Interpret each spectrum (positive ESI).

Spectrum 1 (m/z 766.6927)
766.692:114[precursor] 562.834:25 550.488:104 549.487:740[C35H65O4+] 523.471:38 523.432:27 522.458:174 521.454:999[C33H61O4+] 509.457:24 495.439:302[C31H59O4+] 494.424:46 493.422:260[C31H57O4+] 468.411:158 467.408:602[C29H55O4+] 465.044:27 265.248:38 226.951:39 211.203:36 71.087:43 69.071:38 57.070:32 41.039:32
Result: triacylglycerol; TG 44:1; C47H88O6; [M+NH4]+. Only the total of carbons and double bonds is known.

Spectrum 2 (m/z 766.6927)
766.690:204[precursor] 578.522:98 577.518:558[C37H69O4+] 550.491:58 549.486:326[C35H65O4+] 524.473:32 523.470:180[C33H63O4+] 522.456:77 521.455:406[C33H61O4+] 496.441:22 495.439:197[C31H59O4+] 494.426:108 493.423:999[C31H57O4+] 468.411:111 467.408:938[C29H55O4+] 265.247:34 109.102:25 71.085:22 57.070:34
Result: triacylglycerol; TG 44:1; C47H88O6; [M+NH4]+. Sum composition; the individual chains are not resolved.

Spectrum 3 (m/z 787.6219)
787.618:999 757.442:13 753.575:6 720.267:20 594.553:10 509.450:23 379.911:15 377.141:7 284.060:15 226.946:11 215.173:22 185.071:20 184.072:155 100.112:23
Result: Unknown.

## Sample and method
Source: Homo sapiens
Mass spectrometer: 6545 Q-TOF LC/MS
Title: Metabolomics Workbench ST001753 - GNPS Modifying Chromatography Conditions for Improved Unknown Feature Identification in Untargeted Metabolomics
Keywords: GNPS
